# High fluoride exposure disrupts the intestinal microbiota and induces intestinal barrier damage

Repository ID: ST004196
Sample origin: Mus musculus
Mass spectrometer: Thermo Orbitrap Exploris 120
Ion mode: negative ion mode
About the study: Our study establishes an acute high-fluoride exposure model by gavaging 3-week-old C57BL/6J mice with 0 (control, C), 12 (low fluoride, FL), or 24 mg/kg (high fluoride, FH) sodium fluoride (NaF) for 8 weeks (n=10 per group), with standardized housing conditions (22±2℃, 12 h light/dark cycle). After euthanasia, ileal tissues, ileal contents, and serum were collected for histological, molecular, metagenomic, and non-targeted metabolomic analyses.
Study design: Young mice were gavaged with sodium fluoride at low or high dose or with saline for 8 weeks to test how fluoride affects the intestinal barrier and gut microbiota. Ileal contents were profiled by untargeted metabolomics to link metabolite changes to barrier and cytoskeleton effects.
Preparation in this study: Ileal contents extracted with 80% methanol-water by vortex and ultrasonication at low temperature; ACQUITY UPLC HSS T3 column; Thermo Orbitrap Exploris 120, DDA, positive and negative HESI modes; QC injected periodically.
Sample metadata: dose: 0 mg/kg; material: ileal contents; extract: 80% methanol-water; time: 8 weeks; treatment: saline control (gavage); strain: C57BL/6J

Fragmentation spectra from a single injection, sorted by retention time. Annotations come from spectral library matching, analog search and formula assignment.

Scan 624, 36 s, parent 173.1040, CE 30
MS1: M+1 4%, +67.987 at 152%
> 104.035 <7>
> 105.039 <13>
> 131.082 <100> C5H11N2O2- (loss of CH2N2)
> 156.077 <6> C6H10N3O2- (loss of NH3)
> 173.104 <16> C6H13N4O2- precursor
Annotation: Composition C6H13N4O2-; not identified further. Likely class: Carboxylic acids and derivatives.

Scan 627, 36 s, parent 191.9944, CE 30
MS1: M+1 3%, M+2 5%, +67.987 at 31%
> 124.007 <100> C2H6NO3S- taurine
Annotation: C2H7NO3S, seen as [M-H+HCOONa]-; assigned to Taurine, NCCS(=O)(=O)O. Likely class: Organic sulfonic acids and derivatives. This ion alone may not settle the call.

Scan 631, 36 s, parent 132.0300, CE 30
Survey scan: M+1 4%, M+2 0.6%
> 71.014 <6> C3H3O2- (loss of CH3NO2)
> 88.040 <76> C3H6NO2- (loss of CO2)
> 114.019 <7> C4H4NO3- (loss of H2O)
> 115.003 <26> C4H3O4- (loss of NH3)
> 132.030 <100> C4H6NO4- precursor
Annotation: Composition C4H6NO4-; not identified further. Likely class: Carboxylic acids and derivatives.

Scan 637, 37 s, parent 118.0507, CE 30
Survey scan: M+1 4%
> 74.025 <100> C2H4NO2- glycinate
> 118.051 <58> C4H8NO3- precursor
Annotation: C4H9NO3, seen as [M-H]-; assigned to threonine, CC(O)C(N)C(=O)O. Likely class: Carboxylic acids and derivatives.
Ranked candidates for C4H9NO3 [M-H]-: threonine, CC(O)C(N)C(=O)O, p=0.91; not listed, p=0.09

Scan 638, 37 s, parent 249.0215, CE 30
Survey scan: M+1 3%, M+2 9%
> 124.007 <100> C2H6NO3S-
Annotation: Composition C4H13N2O6S2-; not identified further. Likely class: Organic sulfonic acids and derivatives. This ion alone may not settle the call.

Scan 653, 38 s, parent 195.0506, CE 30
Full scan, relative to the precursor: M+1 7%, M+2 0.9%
> 57.034 <3> C3H5O-
> 59.014 <8> C2H3O2-
> 71.014 <2> C3H3O2-
> 75.009 <44> C2H3O3-
> 85.029 <4> C4H5O2-
> 87.009 <5> C3H3O3-
> 89.024 <10> C3H5O3-
> 99.009 <8> C4H3O3- (loss of C2H8O4)
> 101.024 <2>
> 111.009 <1>
> 129.019 <15> C5H5O4- (loss of CH6O3)
> 141.019 <3>
> 159.029 <5> C6H7O5- (loss of 2 H2O)
> 160.842 <1>
> 177.040 <21> C6H9O6- (loss of H2O)
> 195.050 <100> C6H11O7- precursor
Annotation: Level 3: C6H12O7 | [M-H]- | Gluconic acid or isomer | O=C(O)C(O)C(O)C(O)C(O)CO

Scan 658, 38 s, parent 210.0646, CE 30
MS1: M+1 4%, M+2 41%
> 131.082 <100> C5H11N2O2- (*NCCCC(N)C(=O)O)
> 174.088 <54> C6H12N3O3- (loss of HCl)
Annotation: C6H13N3O3, seen as [M+Cl]-; assigned to Citrulline, NC(=O)NCCCC(N)C(=O)O. Likely class: Carboxylic acids and derivatives.
Ranked candidates for C6H13N3O3 [M+Cl]-: Citrulline, NC(=O)NCCCC(N)C(=O)O, p=0.94; not listed, p=0.06

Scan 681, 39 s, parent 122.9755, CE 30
> 59.014 <1>
> 64.970 <2> HO2S- (loss of C2H2O2)
> 79.957 <34>
> 94.981 <26> CH3O3S- (loss of CO)
> 106.981 <1>
> 122.975 <100> C2H3O4S- precursor
Annotation: Likely formula C2H4O4S ([M-H]-, ion C2H3O4S-). Likely class: Organic sulfonic acids and derivatives.
Ranked candidates for C2H4O4S [M-H]-: Sulfoacetaldehyde, O=CCS(=O)(=O)O, p=0.48; oxirane-2-sulfonic acid, O=S(=O)(O)C1CO1, p=0.04; not listed, p=0.48

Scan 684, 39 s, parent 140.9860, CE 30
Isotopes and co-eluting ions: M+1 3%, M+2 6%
> 94.981 <9> CH3O3S- (loss of CH2O2)
> 122.975 <82> C2H3O4S- (loss of H2O)
> 140.986 <100> C2H5O5S- precursor
Annotation: Composition C2H5O5S-; not identified further. Likely class: Organic sulfonic acids and derivatives.

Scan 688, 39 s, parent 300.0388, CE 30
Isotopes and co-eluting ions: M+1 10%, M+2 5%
> 78.919 <25>
> 96.960 <50> HO4S-
> 124.007 <16> C2H6NO3S-
> 138.970 <20> C2H3O5S-
> 198.991 <100> C4H7O7S-
> 282.028 <34> C8H12NO8S- (loss of H2O)
> 300.039 <98> C8H14NO9S- precursor
Annotation: Likely formula C8H15NO9S ([M-H]-, ion C8H14NO9S-).
Ranked candidates for C8H15NO9S [M-H]-: N-Acetylglucosamine 6-sulfate, CC(=O)NC1C(O)OC(COS(=O)(=O)O)C(O)C1O, p=0.47; CC(=O)NC1C(O)OC(CO)C(OS(=O)(=O)O)C1O, p=0.11; N-Acetylgalactosamine 6-sulfate, CC(=O)NC(C=O)C(O)C(O)C(O)COS(=O)(=O)O, p=0.08; N-acetyl-d-galactosamine 4-sulfate, CC(=O)NC(C=O)C(O)C(OS(=O)(=O)O)C(O)CO, p=0.04; CC(=O)C(=O)C(N)C(O)C(O)C(O)COS(=O)(=O)O, p=0.04; not listed, p=0.26

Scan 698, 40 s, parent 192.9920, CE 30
> 59.014 <43> C2H3O2-
> 71.014 <10> C3H3O2-
> 72.993 <39> C2HO3-
> 73.029 <13> C3H5O2-
> 80.965 <100> HO3S-
> 85.029 <16> C4H5O2-
> 89.024 <17> C3H5O3-
> 101.024 <19> C4H5O3- (loss of N2O2S)
> 103.003 <30> C3H3O4- (loss of CH2N2OS)
> 111.020 <94> C4H3N2O2- (loss of H2O3S)
> 113.024 <39>
> 131.035 <13>
> 157.014 <4>
> 157.036 <10>
> 158.846 <47>
> 192.992 <34> C4H5N2O5S- precursor
Annotation: Likely formula C4H6N2O5S ([M-H]-, ion C4H5N2O5S-).

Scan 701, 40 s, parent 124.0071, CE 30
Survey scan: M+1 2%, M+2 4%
> 79.957 <8>
> 94.981 <1> CH3O3S- (loss of CH3N)
> 124.007 <100> C2H6NO3S- precursor
Annotation: Likely formula C2H7NO3S ([M-H]-, ion C2H6NO3S-).
Ranked candidates for C2H7NO3S [M-H]-: Taurine, NCCS(=O)(=O)O, p=0.27; not listed, p=0.73

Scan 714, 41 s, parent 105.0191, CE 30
> 44.998 <7> CHO2- (loss of C2H4O2)
> 56.998 <2> C2HO2- (loss of CH4O2)
> 59.014 <7> C2H3O2- (loss of CH2O2)
> 72.993 <1>
> 75.009 <18> C2H3O3- (loss of CH2O)
> 105.019 <100> C3H5O4- precursor
Annotation: Composition C3H5O4-; not identified further. Likely class: Organooxygen compounds.

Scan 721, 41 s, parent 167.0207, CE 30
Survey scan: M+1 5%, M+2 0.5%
> 41.998 <2> CNO-
> 96.020 <2> C3H2N3O- (loss of C2HNO2)
> 124.015 <26> C4H2N3O2- (loss of HNCO)
> 167.020 <100> C5H3N4O3- precursor
Annotation: Composition C5H3N4O3-; not identified further.

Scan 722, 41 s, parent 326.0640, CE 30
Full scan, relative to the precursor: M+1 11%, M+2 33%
> 87.009 <25> C3H3O3-
> 290.087 <100> C11H16NO8- (loss of HCl)
Annotation: Likely formula C11H17NO8 ([M+Cl]-, ion C11H17ClNO8-).
Ranked candidates for C11H17NO8 [M+Cl]-: 5-N-Acetyl-2-deoxy-2,3-didehydro-neuraminic acid, CC(=O)NC1C(O)C=C(C(=O)O)OC1C(O)C(O)CO, p=0.47; N-acetyl-2,7-anhydro-alpha-neuraminic acid, CC(=O)NC1C(O)CC2(C(=O)O)OC(C(O)CO)C1O2, p=0.13; CC(=O)NC1C2CC(O)(C(=O)O)OC1C(O)C(CO)O2, p=0.07; CC(=O)NC1C(O)CC2(O)OC1C(C(O)CO)OC2=O, p=0.04; not listed, p=0.29

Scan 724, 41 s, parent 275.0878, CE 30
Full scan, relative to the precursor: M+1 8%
> 102.056 <8> C4H8NO2-
> 104.035 <5> C3H6NO3-
> 127.051 <4>
> 128.035 <100> C5H6NO3-
> 146.046 <94> C5H8NO4-
> 167.046 <4>
> 169.098 <4>
> 195.077 <11> C9H11N2O3- (loss of CH4O4)
> 213.088 <8> C9H13N2O4- (loss of CH2O3)
> 239.066 <15> C10H11N2O5- (loss of 2 H2O)
> 257.075 <7>
> 275.088 <15> C10H15N2O7- precursor
Annotation: Composition C10H15N2O7-; not identified further. Likely class: Carboxylic acids and derivatives.

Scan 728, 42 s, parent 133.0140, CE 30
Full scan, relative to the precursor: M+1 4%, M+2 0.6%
> 71.014 <22> C3H3O2- (loss of CH2O3)
> 72.993 <6> C2HO3- (loss of C2H4O2)
> 89.024 <6> C3H5O3- (loss of CO2)
> 115.003 <100> C4H3O4- (loss of H2O)
> 133.014 <89> C4H5O5- precursor
Annotation: Putatively Malic acid (C4H6O5, [M-H]-): O=C(O)CC(O)C(=O)O

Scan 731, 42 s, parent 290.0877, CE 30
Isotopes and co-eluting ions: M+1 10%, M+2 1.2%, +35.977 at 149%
> 58.030 <4>
> 59.014 <5> C2H3O2-
> 83.014 <3>
> 87.009 <100> C3H3O3-
> 97.029 <8> C5H5O2-
> 122.976 <11>
> 126.056 <3>
> 127.040 <5> C6H7O3-
> 138.056 <7> C7H8NO2-
> 142.051 <6> C6H8NO3-
> 150.056 <7> C8H8NO2-
> 170.046 <5> C7H8NO4-
> 290.087 <86> C11H16NO8- precursor
Annotation: Composition C11H16NO8-; not identified further.

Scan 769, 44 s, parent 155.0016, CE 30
> 79.957 <4>
> 80.965 <4>
> 94.981 <21> CH3O3S- (loss of C2H4O2)
> 96.960 <26> HO4S- (loss of C3H6O)
> 111.020 <6>
> 122.975 <100> C2H3O4S- (loss of CH4O)
> 155.002 <34> C3H7O5S- precursor
Annotation: Composition C3H7O5S-; not identified further.

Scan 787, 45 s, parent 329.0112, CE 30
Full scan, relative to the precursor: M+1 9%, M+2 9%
> 61.988 <7>
> 96.960 <8> HO4S-
> 112.937 <36> HO3S2-
> 120.012 <17> C3H6NO2S-
> 124.007 <81> C2H6NO3S-
> 125.072 <8> C6H9N2O-
> 128.035 <90> C5H6NO3-
> 166.017 <9> C4H8NO4S-
> 169.062 <21> C7H9N2O3-
> 171.077 <51> C7H11N2O3-
> 180.067 <8>
> 181.966 <62>
> 185.038 <13> C7H9N2O2S-
> 199.969 <36> C3H6NO5S2-
> 203.049 <8> C7H11N2O3S-
> 215.066 <11> C8H11N2O5-
> 229.028 <30> C8H9N2O4S- (loss of H4O4S)
> 231.044 <19> C8H11N2O4S- (loss of H2O4S)
> 249.055 <100> C8H13N2O5S- (loss of SO3)
> 290.086 <9>
> 291.090 <17>
> 329.011 <60> C8H13N2O8S2- precursor
Annotation: Likely formula C8H14N2O8S2 ([M-H]-, ion C8H13N2O8S2-). Likely class: Carboxylic acids and derivatives.
Ranked candidates for C8H14N2O8S2 [M-H]-: NC(CCC(=O)NC(CSS(=O)(=O)O)C(=O)O)C(=O)O (in silico), p=0.22; NC(CSS(=O)(=O)O)C(=O)NC(CCC(=O)O)C(=O)O, p=0.03; not listed, p=0.75

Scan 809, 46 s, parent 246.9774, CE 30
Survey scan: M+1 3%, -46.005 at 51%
> 118.051 <7>
> 128.035 <19>
> 141.067 <7>
> 146.046 <6>
> 167.021 <100> C5H3N4O3- (loss of SO3)
> 185.057 <17>
> 185.089 <3>
Annotation: Composition C5H3N4O6S-; not identified further.

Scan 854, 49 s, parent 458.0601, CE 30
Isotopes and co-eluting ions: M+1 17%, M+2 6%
> 87.009 <8> C3H3O3-
> 96.960 <20> HO4S-
> 124.007 <5> C2H6NO3S-
> 157.014 <6> C6H5O5-
> 167.021 <5>
> 175.025 <13> C6H7O6-
> 198.991 <10> C4H7O7S-
> 282.028 <11> C8H12NO8S-
> 300.039 <100> C8H14NO9S-
> 342.049 <57> C10H16NO10S-
> 396.060 <3>
> 458.059 <25> C14H20NO14S- precursor
Annotation: Likely formula C14H21NO14S ([M-H]-, ion C14H20NO14S-). Likely class: Organooxygen compounds.
Ranked candidates for C14H21NO14S [M-H]-: 4-deoxy-Delta(4)-GlcpA-(1->3)-GalpNAc6S, CC(=O)NC1C(O)OC(COS(=O)(=O)O)C(O)C1OC1OC(C(=O)O)=CC(O)C1O, p=0.14; CC(=O)NC1C(O)OC(CO)C(OS(=O)(=O)O)C1OC1OC(C(=O)O)=CC(O)C1O, p=0.10; CC(=O)NC(C=O)C(OC1OC(C(=O)O)=CC(O)C1O)C(OS(=O)(=O)O)C(O)CO, p=0.06; CC(=O)NC(C=O)C(OC1OC(C(=O)O)=CC(O)C1O)C(O)C(O)COS(=O)(=O)O, p=0.05; CC(=O)NC1C(O)OC(COS(=O)(=O)O)C(OC2OC(C(=O)O)=CC(O)C2O)C1O, p=0.03; not listed, p=0.62

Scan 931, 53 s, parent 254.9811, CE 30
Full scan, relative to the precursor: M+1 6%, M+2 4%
> 99.009 <4>
> 115.003 <6> C4H3O4-
> 175.024 <100> C6H7O6- (loss of SO3)
> 254.981 <17> C6H7O9S- precursor
Annotation: Likely formula C6H8O9S ([M-H]-, ion C6H7O9S-).
Ranked candidates for C6H8O9S [M-H]-: ascorbic acid 2-sulfate, O=C1OC(C(O)CO)C(O)=C1OS(=O)(=O)O, p=0.26; Ascorbic acid 3-sulfate, O=C1OC(C(O)CO)C(OS(=O)(=O)O)=C1O, p=0.08; not listed, p=0.66

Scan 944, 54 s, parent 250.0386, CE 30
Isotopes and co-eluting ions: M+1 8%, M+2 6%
> 59.014 <3>
> 71.014 <3>
> 80.965 <6> HO3S-
> 82.030 <9> C4H4NO-
> 89.024 <5> C3H5O3-
> 96.960 <4> HO4S-
> 112.040 <100> C5H6NO2-
> 116.017 <11> C4H6NOS-
> 124.007 <33> C2H6NO3S-
> 124.041 <4>
> 125.011 <4>
> 134.919 <3>
> 135.902 <3>
> 160.008 <4> C5H6NO3S- (loss of C3H6O3)
> 172.061 <18> C7H10NO4- (loss of CH2O2S)
> 188.040 <3>
> 203.952 <8>
> 206.050 <5>
> 213.904 <18>
> 221.961 <4>
> 250.038 <6> C8H12NO6S- precursor
Annotation: Likely formula C8H13NO6S ([M-H]-, ion C8H12NO6S-).

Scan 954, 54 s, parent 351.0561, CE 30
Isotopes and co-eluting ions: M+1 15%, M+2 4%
> 71.014 <3>
> 85.030 <3>
> 87.009 <8> C3H3O3-
> 99.008 <4> C4H3O3-
> 113.024 <5> C5H5O3-
> 115.003 <21> C4H3O4-
> 124.007 <3>
> 157.015 <4> C6H5O5-
> 174.017 <4>
> 175.024 <80> C6H7O6-
> 217.036 <2>
> 221.951 <3>
> 271.898 <5>
> 291.035 <12> C10H11O10- (loss of C2H4O2)
> 351.056 <100> C12H15O12- precursor
Annotation: Composition C12H15O12-; not identified further. Likely class: Dihydrofurans.
